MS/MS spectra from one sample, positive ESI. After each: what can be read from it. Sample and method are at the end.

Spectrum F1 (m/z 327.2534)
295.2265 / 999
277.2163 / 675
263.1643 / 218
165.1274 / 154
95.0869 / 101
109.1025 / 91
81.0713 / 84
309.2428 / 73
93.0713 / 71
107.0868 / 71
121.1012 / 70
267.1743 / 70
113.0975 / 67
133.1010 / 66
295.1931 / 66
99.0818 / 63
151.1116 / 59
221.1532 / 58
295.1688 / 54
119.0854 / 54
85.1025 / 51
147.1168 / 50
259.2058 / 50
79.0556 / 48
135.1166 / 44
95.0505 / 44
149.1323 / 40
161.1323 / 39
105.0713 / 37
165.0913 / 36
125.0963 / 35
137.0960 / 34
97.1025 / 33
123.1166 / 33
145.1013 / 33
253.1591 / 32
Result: Ion C19H35O4+, likely [M+H]+ of C19H34O4; structure open. Class: Fatty Acyls. tR 363 s.
Structure candidates for C19H34O4 [M+H]+, most likely first: methyl 9,12-dioxooctadecanoate, CCCCCCC(=O)CCC(=O)CCCCCCCC(=O)OC (0.22) | methyl 8,11-dioxooctadecanoate, CCCCCCCC(=O)CCC(=O)CCCCCCC(=O)OC (0.03) | not listed (0.75)
Peak formulas, by exact mass: 119.0854 C9H11+ | 121.1012 C9H13+ | 133.1010 C10H13+ | 135.1166 C10H15+ | 147.1168 C11H15+ | 151.1116 C10H15O+ | 165.1274 C11H17O+ | 259.2058 C18H27O+ (CH8O3 lost) | 277.2163 C18H29O2+ (CH6O2 lost) | 295.2265 C18H31O3+ (CH4O lost) | 309.2428 C19H33O3+ (H2O lost)

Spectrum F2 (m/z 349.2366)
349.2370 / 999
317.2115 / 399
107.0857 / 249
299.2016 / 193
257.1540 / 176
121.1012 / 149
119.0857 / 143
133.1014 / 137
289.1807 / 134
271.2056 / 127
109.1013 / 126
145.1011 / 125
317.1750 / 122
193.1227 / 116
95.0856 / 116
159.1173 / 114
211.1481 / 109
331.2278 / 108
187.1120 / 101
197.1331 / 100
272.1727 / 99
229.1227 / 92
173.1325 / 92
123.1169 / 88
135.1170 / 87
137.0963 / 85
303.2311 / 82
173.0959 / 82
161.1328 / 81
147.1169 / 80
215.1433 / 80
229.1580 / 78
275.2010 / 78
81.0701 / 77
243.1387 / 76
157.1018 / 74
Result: Composition C21H33O4+; not identified further. tR 364 s.
Peak formulas, by exact mass: 81.0701 C6H9+ | 95.0856 C7H11+ | 107.0857 C8H11+ | 109.1013 C8H13+ | 119.0857 C9H11+ | 121.1012 C9H13+ | 123.1169 C9H15+ | 133.1014 C10H13+ | 135.1170 C10H15+ | 137.0963 C9H13O+ | 145.1011 C11H13+ | 147.1169 C11H15+ | 157.1018 C12H13+ | 159.1173 C12H15+ | 161.1328 C12H17+ | 173.0959 C12H13O+ | 173.1325 C13H17+ | 187.1120 C13H15O+ | 193.1227 C12H17O2+ | 215.1433 C15H19O+ | 229.1580 C16H21O+ | 271.2056 C19H27O+ (C2H6O3 lost) | 275.2010 C18H27O2+ (C3H6O2 lost) | 289.1807 C18H25O3+ (C3H8O lost) | 299.2016 C20H27O2+ (CH6O2 lost) | 303.2311 C20H31O2+ (CH2O2 lost) | 317.2115 C20H29O3+ (CH4O lost) | 331.2278 C21H31O3+ (H2O lost) | 349.2370 precursor

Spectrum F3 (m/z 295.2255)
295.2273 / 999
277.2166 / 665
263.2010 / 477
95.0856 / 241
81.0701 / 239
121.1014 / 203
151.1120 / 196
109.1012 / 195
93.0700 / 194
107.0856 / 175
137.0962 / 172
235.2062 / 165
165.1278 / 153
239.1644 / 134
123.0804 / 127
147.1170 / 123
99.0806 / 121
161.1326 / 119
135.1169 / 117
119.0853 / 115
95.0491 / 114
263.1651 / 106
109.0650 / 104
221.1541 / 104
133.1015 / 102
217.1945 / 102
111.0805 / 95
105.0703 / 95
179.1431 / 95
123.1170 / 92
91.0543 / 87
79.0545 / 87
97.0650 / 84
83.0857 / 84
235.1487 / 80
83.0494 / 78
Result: Composition C18H31O3+; not identified further. Possibly an in-source product of F1. tR 362 s.
Peak formulas, by exact mass: 79.0545 C6H7+ | 81.0701 C6H9+ | 83.0494 C5H7O+ | 83.0857 C6H11+ | 91.0543 C7H7+ | 93.0700 C7H9+ | 95.0491 C6H7O+ | 95.0856 C7H11+ | 97.0650 C6H9O+ | 99.0806 C6H11O+ | 105.0703 C8H9+ | 107.0856 C8H11+ | 109.0650 C7H9O+ | 109.1012 C8H13+ | 111.0805 C7H11O+ | 119.0853 C9H11+ | 121.1014 C9H13+ | 123.0804 C8H11O+ | 123.1170 C9H15+ | 133.1015 C10H13+ | 135.1169 C10H15+ | 137.0962 C9H13O+ | 147.1170 C11H15+ | 151.1120 C10H15O+ | 161.1326 C12H17+ | 165.1278 C11H17O+ | 179.1431 C12H19O+ | 217.1945 C16H25+ (C2H6O3 lost) | 221.1541 C14H21O2+ (C4H10O lost) | 235.2062 C16H27O+ (C2H4O2 lost) | 239.1644 C14H23O3+ (C4H8 lost) | 263.2010 C17H27O2+ (CH4O lost) | 277.2166 C18H29O2+ (H2O lost) | 295.2273 precursor

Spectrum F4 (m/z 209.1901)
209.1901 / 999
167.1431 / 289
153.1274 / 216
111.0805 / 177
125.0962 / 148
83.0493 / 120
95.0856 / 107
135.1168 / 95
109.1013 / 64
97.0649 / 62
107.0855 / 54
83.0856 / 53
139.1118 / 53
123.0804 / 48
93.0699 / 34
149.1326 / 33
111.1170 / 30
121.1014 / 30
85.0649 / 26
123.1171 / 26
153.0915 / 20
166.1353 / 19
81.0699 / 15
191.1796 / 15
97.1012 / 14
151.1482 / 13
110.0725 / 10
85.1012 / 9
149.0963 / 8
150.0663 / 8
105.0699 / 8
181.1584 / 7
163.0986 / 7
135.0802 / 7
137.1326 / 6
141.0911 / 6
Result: Composition C14H25O+; not identified further. tR 362 s.
Peak formulas, by exact mass: 81.0699 C6H9+ | 83.0493 C5H7O+ | 83.0856 C6H11+ | 85.0649 C5H9O+ | 93.0699 C7H9+ | 95.0856 C7H11+ | 97.0649 C6H9O+ | 97.1012 C7H13+ | 107.0855 C8H11+ | 109.1013 C8H13+ | 111.0805 C7H11O+ (C7H14 lost) | 111.1170 C8H15+ (C6H10O lost) | 121.1014 C9H13+ (C5H12O lost) | 123.0804 C8H11O+ (C6H14 lost) | 123.1171 C9H15+ (C5H10O lost) | 125.0962 C8H13O+ (C6H12 lost) | 135.1168 C10H15+ (C4H10O lost) | 139.1118 C9H15O+ (C5H10 lost) | 149.1326 C11H17+ (C3H8O lost) | 151.1482 C11H19+ (C3H6O lost) | 153.1274 C10H17O+ (C4H8 lost) | 167.1431 C11H19O+ (C3H6 lost) | 191.1796 C14H23+ (H2O lost) | 209.1901 precursor

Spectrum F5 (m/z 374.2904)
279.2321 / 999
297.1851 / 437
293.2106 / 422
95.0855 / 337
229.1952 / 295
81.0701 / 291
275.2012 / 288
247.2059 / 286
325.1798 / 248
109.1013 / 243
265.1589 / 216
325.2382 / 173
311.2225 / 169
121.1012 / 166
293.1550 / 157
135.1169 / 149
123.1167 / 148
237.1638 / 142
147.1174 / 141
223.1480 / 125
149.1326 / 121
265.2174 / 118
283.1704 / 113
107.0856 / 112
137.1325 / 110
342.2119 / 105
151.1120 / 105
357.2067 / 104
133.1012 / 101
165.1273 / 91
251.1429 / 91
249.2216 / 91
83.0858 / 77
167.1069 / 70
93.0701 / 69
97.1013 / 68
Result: Ion C20H40NO5+, likely [M+NH4]+ of C20H36O5; structure open. tR 365 s.
Peak formulas, by exact mass: 81.0701 C6H9+ | 83.0858 C6H11+ | 93.0701 C7H9+ | 95.0855 C7H11+ | 97.1013 C7H13+ | 107.0856 C8H11+ | 109.1013 C8H13+ | 121.1012 C9H13+ | 123.1167 C9H15+ | 133.1012 C10H13+ | 135.1169 C10H15+ | 137.1325 C10H17+ | 147.1174 C11H15+ | 149.1326 C11H17+ | 151.1120 C10H15O+ | 165.1273 C11H17O+ | 167.1069 C10H15O2+ | 229.1952 C17H25+ | 247.2059 C17H27O+ | 249.2216 C17H29O+ | 265.2174 C17H29O2+ | 275.2012 C18H27O2+ (C2H13NO3 lost) | 279.2321 C18H31O2+ (C2H9NO3 lost) | 293.2106 C18H29O3+ (C2H11NO2 lost) | 311.2225 C18H31O4+ (C2H9NO lost) | 325.2382 C19H33O4+ (CH7NO lost)

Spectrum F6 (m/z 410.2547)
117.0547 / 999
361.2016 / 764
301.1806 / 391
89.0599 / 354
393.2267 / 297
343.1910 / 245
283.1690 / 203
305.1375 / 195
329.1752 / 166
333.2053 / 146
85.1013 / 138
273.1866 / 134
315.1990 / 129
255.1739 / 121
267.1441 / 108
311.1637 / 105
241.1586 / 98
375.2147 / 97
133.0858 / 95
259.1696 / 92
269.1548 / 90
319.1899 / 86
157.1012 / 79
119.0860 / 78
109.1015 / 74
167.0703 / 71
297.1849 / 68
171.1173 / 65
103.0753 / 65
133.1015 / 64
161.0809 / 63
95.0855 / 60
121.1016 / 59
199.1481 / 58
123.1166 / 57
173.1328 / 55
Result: Ion C22H36NO6+, likely [M+NH4]+ of C22H32O6; structure open. tR 362 s.
Peak formulas, by exact mass: 85.1013 C6H13+ | 95.0855 C7H11+ | 103.0753 C5H11O2+ | 109.1015 C8H13+ | 117.0547 C5H9O3+ | 119.0860 C9H11+ | 121.1016 C9H13+ | 123.1166 C9H15+ | 133.1015 C10H13+ | 157.1012 C12H13+ | 161.0809 C7H13O4+ | 167.0703 C9H11O3+ | 171.1173 C13H15+ | 173.1328 C13H17+ | 199.1481 C15H19+ | 259.1696 C17H23O2+ | 283.1690 C19H23O2+ | 297.1849 C20H25O2+ | 301.1806 C19H25O3+ | 311.1637 C20H23O3+ (C2H13NO3 lost) | 319.1899 C19H27O4+ (C3H9NO2 lost) | 329.1752 C20H25O4+ (C2H11NO2 lost) | 333.2053 C20H29O4+ (C2H7NO2 lost) | 343.1910 C21H27O4+ (CH9NO2 lost) | 361.2016 C21H29O5+ (CH7NO lost) | 393.2267 C22H33O6+ (NH3 lost)

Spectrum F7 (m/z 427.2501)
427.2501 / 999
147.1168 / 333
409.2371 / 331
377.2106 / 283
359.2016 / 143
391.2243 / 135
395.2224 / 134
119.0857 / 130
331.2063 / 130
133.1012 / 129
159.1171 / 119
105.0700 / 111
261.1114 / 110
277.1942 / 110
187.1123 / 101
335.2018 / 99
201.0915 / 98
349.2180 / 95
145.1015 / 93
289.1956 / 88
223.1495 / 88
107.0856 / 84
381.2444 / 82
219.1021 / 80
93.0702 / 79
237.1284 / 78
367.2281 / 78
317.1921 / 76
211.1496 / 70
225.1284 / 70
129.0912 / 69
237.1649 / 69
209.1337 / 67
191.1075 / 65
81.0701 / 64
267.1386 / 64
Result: Composition C26H35O5+; not identified further. tR 364 s.
Peak formulas, by exact mass: 81.0701 C6H9+ | 93.0702 C7H9+ | 105.0700 C8H9+ | 107.0856 C8H11+ | 119.0857 C9H11+ | 129.0912 C7H13O2+ | 133.1012 C10H13+ | 145.1015 C11H13+ | 147.1168 C11H15+ | 159.1171 C12H15+ | 187.1123 C13H15O+ | 191.1075 C12H15O2+ | 201.0915 C13H13O2+ | 209.1337 C16H17+ | 219.1021 C13H15O3+ | 225.1284 C16H17O+ | 237.1284 C17H17O+ | 237.1649 C18H21+ | 261.1114 C15H17O4+ | 267.1386 C18H19O2+ | 277.1942 C21H25+ | 289.1956 C22H25+ | 331.2063 C24H27O+ (C2H8O4 lost) | 335.2018 C23H27O2+ (C3H8O3 lost) | 349.2180 C24H29O2+ (C2H6O3 lost) | 359.2016 C25H27O2+ (CH8O3 lost) | 367.2281 C24H31O3+ (C2H4O2 lost) | 377.2106 C25H29O3+ (CH6O2 lost) | 381.2444 C25H33O3+ (CH2O2 lost) | 395.2224 C25H31O4+ (CH4O lost) | 409.2371 C26H33O4+ (H2O lost) | 427.2501 precursor

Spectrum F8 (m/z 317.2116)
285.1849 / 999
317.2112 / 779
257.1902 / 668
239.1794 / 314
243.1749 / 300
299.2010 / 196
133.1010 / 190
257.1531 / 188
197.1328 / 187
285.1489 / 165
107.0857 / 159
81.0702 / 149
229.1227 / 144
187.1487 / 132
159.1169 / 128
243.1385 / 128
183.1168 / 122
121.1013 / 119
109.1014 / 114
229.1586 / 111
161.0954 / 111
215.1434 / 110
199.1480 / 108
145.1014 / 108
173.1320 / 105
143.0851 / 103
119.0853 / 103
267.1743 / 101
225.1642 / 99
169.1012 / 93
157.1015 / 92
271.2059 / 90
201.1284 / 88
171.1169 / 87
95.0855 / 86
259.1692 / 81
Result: Composition C20H29O3+; not identified further. Co-elutes with F2, which gives this ion as a fragment: possibly formed in the source. tR 366 s.
Peak formulas, by exact mass: 81.0702 C6H9+ | 95.0855 C7H11+ | 107.0857 C8H11+ | 109.1014 C8H13+ | 119.0853 C9H11+ | 121.1013 C9H13+ | 133.1010 C10H13+ | 143.0851 C11H11+ | 145.1014 C11H13+ | 157.1015 C12H13+ | 159.1169 C12H15+ | 161.0954 C11H13O+ | 169.1012 C13H13+ | 171.1169 C13H15+ | 173.1320 C13H17+ | 183.1168 C14H15+ | 187.1487 C14H19+ | 197.1328 C15H17+ | 199.1480 C15H19+ | 201.1284 C14H17O+ | 215.1434 C15H19O+ | 225.1642 C17H21+ (C3H8O3 lost) | 229.1227 C15H17O2+ (C5H12O lost) | 229.1586 C16H21O+ (C4H8O2 lost) | 239.1794 C18H23+ (C2H6O3 lost) | 243.1385 C16H19O2+ (C4H10O lost) | 243.1749 C17H23O+ (C3H6O2 lost) | 257.1531 C17H21O2+ (C3H8O lost) | 257.1902 C18H25O+ (C2H4O2 lost) | 259.1692 C17H23O2+ (C3H6O lost) | 267.1743 C19H23O+ (CH6O2 lost) | 271.2059 C19H27O+ (CH2O2 lost) | 285.1849 C19H25O2+ (CH4O lost) | 299.2010 C20H27O2+ (H2O lost) | 317.2112 precursor

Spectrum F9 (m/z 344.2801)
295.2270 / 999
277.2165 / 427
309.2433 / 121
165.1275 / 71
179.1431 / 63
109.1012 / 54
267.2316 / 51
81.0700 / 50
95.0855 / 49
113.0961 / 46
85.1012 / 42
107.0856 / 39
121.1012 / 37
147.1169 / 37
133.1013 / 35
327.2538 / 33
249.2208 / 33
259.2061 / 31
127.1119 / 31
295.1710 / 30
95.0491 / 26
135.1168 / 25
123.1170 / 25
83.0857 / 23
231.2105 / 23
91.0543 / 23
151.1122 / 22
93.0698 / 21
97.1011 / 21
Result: Composition C19H38NO4+; not identified further. Class: Fatty Acyls. tR 364 s.
Peak formulas, by exact mass: 81.0700 C6H9+ | 85.1012 C6H13+ | 95.0855 C7H11+ | 109.1012 C8H13+ | 113.0961 C7H13O+ | 165.1275 C11H17O+ | 179.1431 C12H19O+ | 267.2316 C17H31O2+ (C2H7NO2 lost) | 277.2165 C18H29O2+ (CH9NO2 lost) | 295.2270 C18H31O3+ (CH7NO lost) | 309.2433 C19H33O3+ (H2O + NH3 lost)

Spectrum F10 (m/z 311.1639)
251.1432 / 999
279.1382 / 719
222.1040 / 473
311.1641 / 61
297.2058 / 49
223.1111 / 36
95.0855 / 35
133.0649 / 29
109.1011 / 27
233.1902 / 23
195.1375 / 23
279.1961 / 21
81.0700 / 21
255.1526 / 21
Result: Composition C20H23O3+; not identified further. tR 361 s.
Peak formulas, by exact mass: 222.1040 C16H14O+• | 251.1432 C18H19O+ (C2H4O2 lost) | 279.1382 C19H19O2+ (CH4O lost) | 311.1641 precursor

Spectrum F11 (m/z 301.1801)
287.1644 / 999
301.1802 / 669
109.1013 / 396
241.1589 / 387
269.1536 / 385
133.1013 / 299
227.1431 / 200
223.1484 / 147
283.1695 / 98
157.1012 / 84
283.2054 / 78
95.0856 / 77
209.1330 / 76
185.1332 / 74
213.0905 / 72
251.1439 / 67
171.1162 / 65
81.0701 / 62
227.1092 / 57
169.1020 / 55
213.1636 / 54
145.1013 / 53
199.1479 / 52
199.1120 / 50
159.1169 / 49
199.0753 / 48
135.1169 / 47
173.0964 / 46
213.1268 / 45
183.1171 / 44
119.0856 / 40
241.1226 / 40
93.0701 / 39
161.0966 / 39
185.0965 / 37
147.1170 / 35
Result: Composition C19H25O3+; not identified further. Co-elutes with F6, which gives this ion as a fragment: possibly formed in the source. tR 361 s.
Peak formulas, by exact mass: 81.0701 C6H9+ | 95.0856 C7H11+ | 109.1013 C8H13+ | 119.0856 C9H11+ | 133.1013 C10H13+ | 135.1169 C10H15+ | 145.1013 C11H13+ | 157.1012 C12H13+ | 159.1169 C12H15+ | 169.1020 C13H13+ | 171.1162 C13H15+ | 173.0964 C12H13O+ | 183.1171 C14H15+ | 185.1332 C14H17+ | 199.0753 C13H11O2+ | 199.1120 C14H15O+ | 199.1479 C15H19+ | 209.1330 C16H17+ (C3H8O3 lost) | 213.0905 C14H13O2+ (C5H12O lost) | 213.1268 C15H17O+ (C4H8O2 lost) | 213.1636 C16H21+ (C3H4O3 lost) | 223.1484 C17H19+ (C2H6O3 lost) | 227.1431 C16H19O+ (C3H6O2 lost) | 241.1589 C17H21O+ (C2H4O2 lost) | 251.1439 C18H19O+ (CH6O2 lost) | 269.1536 C18H21O2+ (CH4O lost) | 283.1695 C19H23O2+ (H2O lost) | 287.1644 C18H23O3+ (CH2 lost) | 301.1802 precursor

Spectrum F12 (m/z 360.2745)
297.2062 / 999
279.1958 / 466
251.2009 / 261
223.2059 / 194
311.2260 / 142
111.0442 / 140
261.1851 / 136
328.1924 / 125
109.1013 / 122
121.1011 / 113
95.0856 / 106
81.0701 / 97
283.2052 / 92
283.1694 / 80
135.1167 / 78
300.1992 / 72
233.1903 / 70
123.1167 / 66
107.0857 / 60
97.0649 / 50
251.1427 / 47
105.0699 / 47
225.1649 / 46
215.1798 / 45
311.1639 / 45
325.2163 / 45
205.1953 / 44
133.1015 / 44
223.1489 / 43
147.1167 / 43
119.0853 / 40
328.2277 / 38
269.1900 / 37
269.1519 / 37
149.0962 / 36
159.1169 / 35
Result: Ion C19H38NO5+, likely [M+NH4]+ of C19H34O5; structure open. tR 366 s.
Peak formulas, by exact mass: 81.0701 C6H9+ | 95.0856 C7H11+ | 97.0649 C6H9O+ | 105.0699 C8H9+ | 107.0857 C8H11+ | 109.1013 C8H13+ | 111.0442 C6H7O2+ | 121.1011 C9H13+ | 123.1167 C9H15+ | 133.1015 C10H13+ | 135.1167 C10H15+ | 147.1167 C11H15+ | 215.1798 C16H23+ | 223.2059 C15H27O+ | 233.1903 C16H25O+ | 251.2009 C16H27O2+ | 261.1851 C17H25O2+ (C2H13NO3 lost) | 279.1958 C17H27O3+ (C2H11NO2 lost) | 297.2062 C17H29O4+ (C2H9NO lost)

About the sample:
Source given for the study: environmental samples
Acquired on: Q Exactive
Preparation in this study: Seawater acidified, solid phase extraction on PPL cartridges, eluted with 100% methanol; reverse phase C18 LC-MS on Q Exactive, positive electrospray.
Sample metadata: setting: Station M; method: C18 reverse phase, Q Exactive, positive ESI; material: dissolved organic matter from seawater (PPL extract); extract: solid phase extraction (PPL), methanol
Study: Lab ETNP 2017 and 2018
Tags: DOM, marine metabolomes
